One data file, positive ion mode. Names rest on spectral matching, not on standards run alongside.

{"SpectrumId": "F1", "PrecursorMz": 413.1421, "Z": "1+", "x": [74.0607, 76.0223, 107.0497, 120.0659, 135.0919, 136.0621, 137.0667, 162.0413, 163.0454, 179.0490, 281.0999, 282.1027], "intensity": [2, 3, 5, 8, 2, 100, 5, 59, 5, 4, 67, 13], "label": ["C3H8NO+", "", "", "C4H10NO3+ (piece *NC(C(=O)O)C(C)O)", "", "C5H6N5+ protonated adenine", "", "", "", "", "C10H13N6O4+ (piece *n1cnc2c(NC(=O)NC(C(=O)O)C(C)O)ncnc21)", ""]}
Annotation: C15H20N6O8, seen as [M+H]+. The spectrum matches N6-Threonylcarbamoyladenosine, CC(O)C(NC(=O)Nc1ncnc2c1ncn2C1OC(CO)C(O)C1O)C(=O)O (MSI level 2). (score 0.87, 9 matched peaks). RT = 5.5 min

{"SpectrumId": "F2", "PrecursorMz": 302.1138, "Z": "1+", "x": [84.0451, 112.0398, 125.0714, 130.0655, 146.0603, 157.0612, 158.0606, 160.0759, 169.0613, 185.0712, 231.0768, 239.0819, 285.0873, 302.1141], "intensity": [18, 15, 17, 15, 25, 22, 18, 15, 15, 22, 22, 24, 38, 100], "label": ["C4H6NO+", "C5H6NO2+ (C10H10N2O2 lost)", "C6H9N2O+ (C9H7NO3 lost)", "C9H8N+ (C6H8N2O4 lost)", "C9H8NO+ (C6H8N2O3 lost)", "C6H9N2O3+ (C9H7NO lost)", "C10H8NO+ (C5H8N2O3 lost)", "C10H10NO+ (C5H6N2O3 lost)", "C7H9N2O3+ (C8H7NO lost)", "C11H9N2O+ (C4H7NO3 lost)", "C12H11N2O3+ (C3H5NO lost)", "C14H11N2O2+ (CH5NO2 lost)", "C15H13N2O4+ (NH3 lost)", "C15H16N3O4+ (precursor)"]}
Annotation: Composition C15H16N3O4+; not identified further. RT = 5.5 min

{"SpectrumId": "F3", "PrecursorMz": 420.1870, "Z": "1+", "x": [85.0291, 97.0290, 107.0497, 131.0496, 137.0601, 145.0650, 153.0662, 163.0757, 177.0914, 205.0865, 223.0970, 241.1077, 242.1103, 379.0999], "intensity": [25, 9, 17, 11, 100, 16, 83, 57, 21, 46, 59, 50, 9, 9], "label": ["C4H5O2+", "C5H5O2+", "C7H7O+", "C9H7O+", "C8H9O2+", "C10H9O+", "", "C10H11O2+", "C11H13O2+", "C12H13O3+", "C12H15O4+ (C6H15NO6 lost)", "C12H17O5+ (C6H13NO5 lost)", "", ""]}
Annotation: C18H30NO10+; most likely C18H26O10 as [M+NH4]+. No structure assigned. RT = 5.5 min

{"SpectrumId": "F4", "PrecursorMz": 227.0917, "Z": "1+", "x": [96.0815, 100.1127, 105.0704, 107.0498, 114.0917, 121.0652, 125.0967, 137.0601, 149.0601, 167.0706, 168.0746, 177.0551, 209.0798, 209.1665], "intensity": [7, 31, 13, 7, 7, 10, 7, 8, 13, 100, 12, 26, 8, 10], "label": ["", "", "C8H9+ (C3H6O5 lost)", "C7H7O+ (C4H8O4 lost)", "", "C8H9O+ (C3H6O4 lost)", "C8H13O+ (C3H2O4 lost)", "C8H9O2+ (C3H6O3 lost)", "C9H9O2+ (C2H6O3 lost)", "C9H11O3+ (C2H4O2 lost)", "", "C10H9O3+ (CH6O2 lost)", "", ""]}
Annotation: C11H15O5+; most likely C11H14O5 as [M+H]+. No structure assigned. RT = 5.5 min

{"SpectrumId": "F5", "PrecursorMz": 281.0996, "Z": "1+", "x": [88.0764, 120.0660, 121.0649, 136.0621, 137.0653, 162.0413, 163.0461, 281.0994], "intensity": [19, 7, 2, 100, 5, 51, 4, 20], "label": ["C4H10NO+ (C6H3N5O3 lost)", "C4H10NO3+ (C6H3N5O lost)", "", "C5H6N5+ (C5H7NO4 lost)", "", "C6H4N5O+ (C4H9NO3 lost)", "", "C10H13N6O4+ (precursor)"]}
Annotation: C10H13N6O4+; most likely C10H12N6O4 as [M+H]+. No structure assigned. RT = 5.5 min.
Candidates for C10H12N6O4 [M+H]+, with the chance of each: 3-hydroxy-2-(7H-purin-6-ylcarbamoylamino)butanoic acid, CC(O)C(NC(=O)Nc1ncnc2nc[nH]c12)C(=O)O: 0.38 | not listed: 0.62

{"SpectrumId": "F6", "PrecursorMz": 357.1119, "Z": "1+", "x": [76.0223, 84.0451, 105.0011, 107.0497, 108.0530, 122.0275, 130.0503, 142.0325, 188.0381, 228.0691, 234.0434, 251.0701, 252.0730, 357.1122], "intensity": [7, 23, 4, 100, 8, 50, 20, 5, 7, 9, 7, 51, 6, 24], "label": ["C2H6NS+", "C4H6NO+", "C3H5O2S+", "C7H7O+", "", "C3H8NO2S+", "C5H8NO3+", "C6H8NOS+", "C7H10NO3S+ (C8H11NO3 lost)", "C10H14NO3S+ (C5H7NO3 lost)", "C8H12NO5S+ (C7H9NO lost)", "C8H15N2O5S+ (C7H6O lost)", "", "C15H21N2O6S+ (precursor)"]}
Annotation: C15H21N2O6S+; most likely C15H20N2O6S as [M+H]+. No structure assigned. RT = 5.5 min

{"SpectrumId": "F7", "PrecursorMz": 167.1069, "Z": "1+", "x": [69.0706, 71.0500, 79.0549, 84.9604, 93.0705, 97.0654, 107.0861, 113.0602, 121.1016, 123.0446, 139.1121, 140.0709, 149.0964, 167.1064], "intensity": [27, 23, 52, 24, 43, 48, 100, 35, 42, 24, 30, 35, 36, 34], "label": ["C5H9+ (C5H6O2 lost)", "C4H7O+ (C6H8O lost)", "C6H7+ (C4H8O2 lost)", "", "C7H9+ (C3H6O2 lost)", "C6H9O+ (C4H6O lost)", "C8H11+ (C2H4O2 lost)", "C6H9O2+ (C4H6 lost)", "C9H13+ (CH2O2 lost)", "C7H7O2+ (C3H8 lost)", "C9H15O+ (CO lost)", "", "C10H13O+ (H2O lost)", "C10H15O2+ (precursor)"]}
Annotation: Composition C10H15O2+; not identified further. RT = 5.6 min

{"SpectrumId": "F8", "PrecursorMz": 546.2038, "Z": "1+", "x": [69.0343, 81.0342, 85.0291, 97.0291, 99.0445, 109.0289, 127.0395, 145.0499, 154.0862, 163.0604, 187.0604, 205.0711, 325.1127, 349.1133], "intensity": [17, 17, 54, 21, 11, 45, 56, 22, 10, 26, 100, 73, 8, 15], "label": ["C4H5O+", "C5H5O+", "C4H5O2+", "C5H5O2+", "C5H7O2+", "C6H5O2+", "C6H7O3+", "C6H9O4+", "C8H12NO2+", "C6H11O5+", "C8H11O5+", "C8H13O6+", "", ""]}
Annotation: C20H36NO16+; most likely C20H32O16 as [M+NH4]+. No structure assigned. RT = 5.6 min

{"SpectrumId": "F9", "PrecursorMz": 393.1871, "Z": "1+", "x": [72.0814, 84.0451, 84.0812, 96.0449, 126.0554, 138.0553, 144.0659, 144.1019, 150.0270, 151.0754, 168.0656, 186.0762, 190.1074, 375.1752], "intensity": [15, 28, 14, 13, 48, 100, 19, 18, 14, 17, 30, 14, 18, 21], "label": ["C4H10N+", "C4H6NO+", "C5H10N+", "C5H6NO+", "C6H8NO2+", "C7H8NO2+", "C6H10NO3+", "C7H14NO2+", "", "C9H11O2+", "C8H10NO3+", "C8H12NO4+", "C8H16NO4+", ""]}
Annotation: C16H29N2O9+; most likely C16H28N2O9 as [M+H]+. No structure assigned. RT = 5.6 min.
Candidates for C16H28N2O9 [M+H]+, with the chance of each: CC(=O)NC1C(O)OC(CO)C(O)C1OC(C)C(=O)NC(C(=O)O)C(C)C (in silico): 0.10 | CC(=O)NC(C=O)C(OC(C)C(=O)NC(C(=O)O)C(C)C)C(O)C(O)CO (in silico): 0.03 | not listed: 0.87

{"SpectrumId": "F10", "PrecursorMz": 234.1339, "Z": "1+", "x": [69.0707, 84.0451, 85.0291, 93.0704, 95.0498, 102.0556, 104.0712, 120.0659, 130.0505, 133.1016, 175.1120, 216.1231, 217.1241, 234.1347], "intensity": [13, 100, 6, 5, 6, 91, 37, 25, 5, 5, 8, 14, 8, 19], "label": ["C5H9+ (C5H11NO5 lost)", "C4H6NO+ (C6H14O4 lost)", "C4H5O2+ (C6H15NO3 lost)", "C7H9+ (C3H11NO5 lost)", "C6H7O+ (C4H13NO4 lost)", "C4H8NO2+ (C6H12O3 lost)", "C4H10NO2+ (C6H10O3 lost)", "C4H10NO3+ (C6H10O2 lost)", "C5H8NO3+ (C5H12O2 lost)", "", "", "C10H18NO4+ (H2O lost)", "", "C10H20NO5+ (precursor)"]}
Annotation: C10H20NO5+; most likely C10H19NO5 as [M+H]+. No structure assigned. RT = 5.6 min

{"SpectrumId": "F11", "PrecursorMz": 121.1015, "Z": "1+", "x": [53.0395, 66.0472, 67.0550, 79.0549, 80.0584, 91.0548, 93.0705, 94.0420, 94.0658, 94.0738, 95.0499, 103.0548, 105.0704, 121.1016], "intensity": [5, 5, 14, 47, 5, 32, 100, 17, 13, 12, 7, 23, 31, 88], "label": ["C4H5+ (C5H8 lost)", "", "C5H7+ (C4H6 lost)", "C6H7+ (C3H6 lost)", "", "C7H7+ (C2H6 lost)", "C7H9+ (C2H4 lost)", "", "", "", "", "", "C8H9+ (CH4 lost)", "C9H13+ (precursor)"]}
Annotation: Composition C9H13+; not identified further. Possibly formed in the source. RT = 5.6 min

{"SpectrumId": "F12", "PrecursorMz": 173.1327, "Z": "1+", "x": [69.0707, 91.0549, 101.0238, 105.0704, 110.0605, 119.0860, 128.0711, 131.0860, 132.0894, 143.0859, 144.0938, 145.1015, 158.1093, 173.1329], "intensity": [19, 4, 4, 5, 5, 9, 5, 42, 7, 7, 4, 18, 23, 100], "label": ["C5H9+ (C8H8 lost)", "C7H7+ (C6H10 lost)", "", "C8H9+ (C5H8 lost)", "", "C9H11+ (C4H6 lost)", "", "C10H11+ (C3H6 lost)", "", "C11H11+ (C2H6 lost)", "C11H12+•", "C11H13+ (C2H4 lost)", "C12H14+•", "C13H17+ (precursor)"]}
Annotation: Composition C13H17+; not identified further. RT = 5.6 min

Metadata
Species: Cyrtopodium glutiniferum
Instrument: Q Exactive Plus
Preparation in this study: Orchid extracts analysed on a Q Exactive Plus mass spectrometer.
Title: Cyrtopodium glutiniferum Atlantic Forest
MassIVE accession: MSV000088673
